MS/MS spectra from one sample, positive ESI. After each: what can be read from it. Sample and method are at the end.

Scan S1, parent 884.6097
DOMINANT, >50%: 884.6082 [precursor] | MINOR, 5-20%: 184.0717 [C5H15NO4P+] 270.9776 226.9534 200.9501 158.9644 703.5356 827.5471 336.9364 365.1014 410.8431 753.5440 | TRACE, <5%: 135.0001 704.5588 420.8806 694.5215 311.2505 823.6830
-> [M+H]+ of PC 44:9, C52H86NO8P (rule-based lipid annotation). Only the total of carbons and double bonds is known. Eluted at 504 s.

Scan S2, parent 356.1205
DOMINANT, >50%: 178.0731 [C7H8N5O+] 224.0780 [C8H10N5O3+] | MINOR, 5-20%: 179.0725 224.0416 [C7H6N5O4+] 167.0327 [C8H7O4+] 241.0024 | TRACE, <5%: 182.0180 [C6H4N3O4+]
-> Likely formula C13H17N5O7 ([M+H]+, ion C13H18N5O7+). Eluted at 54 s.
Candidates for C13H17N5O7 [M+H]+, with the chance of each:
CC(Nc1nc(O)c2ncn(C3OC(CO)C(O)C3O)c2n1)C(=O)O, p=41%
CC(C(=O)O)C12N=CN(C3OC(CO)C(O)C3O)C1=NC(=N)NC2=O, p=4%
other, p=55%

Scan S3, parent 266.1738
DOMINANT, >50%: 121.0646 [C8H9O+] | MAJOR, 20-50%: 135.0799 [C9H11O+] | MINOR, 5-20%: 149.0949 [C10H13O+] 105.0686 [C8H9+] 122.0686 | TRACE, <5%: 136.0833 120.0601 135.0447
-> Composition C15H24NO3+; not identified further. Eluted at 215 s.

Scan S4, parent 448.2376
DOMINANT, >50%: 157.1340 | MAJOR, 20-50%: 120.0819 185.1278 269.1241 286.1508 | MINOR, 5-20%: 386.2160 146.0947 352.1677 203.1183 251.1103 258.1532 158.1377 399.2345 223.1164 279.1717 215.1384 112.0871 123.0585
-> No annotation. Eluted at 212 s.

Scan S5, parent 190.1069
DOMINANT, >50%: 144.1029 [C7H14NO2+ (loss of CH2O2)] | MINOR, 5-20%: 98.0994 114.0734 98.9805 149.0393 114.0508 102.0500 111.0494 128.0728 121.0616 145.1051 148.0187 144.0338
-> Composition C8H16NO4+; not identified further. Eluted at 25 s.

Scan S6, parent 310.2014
DOMINANT, >50%: 137.0598 [C8H9O2+] | MINOR, 5-20%: 165.0924 [C10H13O2+] 151.0753 [C9H11O2+] 138.0648 207.1412 193.1236 [C12H17O2+] 168.1346 100.1097 175.1136 [C12H15O+] | TRACE, <5%: 165.0090 133.0697 190.9625 279.0788 152.1064 [C9H14NO+] 167.0127 263.1250 205.1201 [C13H17O2+] 295.1553
-> Composition C17H28NO4+; not identified further. Eluted at 202 s.

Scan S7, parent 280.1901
DOMINANT, >50%: 149.0237 [C8H5O3+] | MAJOR, 20-50%: 107.0497 [C7H7O+] | MINOR, 5-20%: 121.0656 [C8H9O+] 135.0802 [C9H11O+] 150.0257 121.0304 | TRACE, <5%: 167.0333 151.0308 108.0531
-> Best ion formula, uncertain: C16H26NO3+. Eluted at 234 s.

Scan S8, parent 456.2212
DOMINANT, >50%: 280.1896 [C16H26NO3+] | MAJOR, 20-50%: 194.1538 [C12H20NO+] 107.0497 [C7H7O+] 177.1276 [C12H17O+] 262.1774 | MINOR, 5-20%: 121.0644 [C8H9O+] 135.0805 [C9H11O+] 281.1930 195.1570 141.0187 [C6H5O4+] 263.1822 | TRACE, <5%: 212.1027 178.1304 108.0555 129.1029 297.1459 167.0810 131.0329
-> Likely formula C22H33NO9 ([M+H]+, ion C22H34NO9+). Eluted at 206 s.

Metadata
Source given for the study: animalia
Acquired on: maXis
Preparation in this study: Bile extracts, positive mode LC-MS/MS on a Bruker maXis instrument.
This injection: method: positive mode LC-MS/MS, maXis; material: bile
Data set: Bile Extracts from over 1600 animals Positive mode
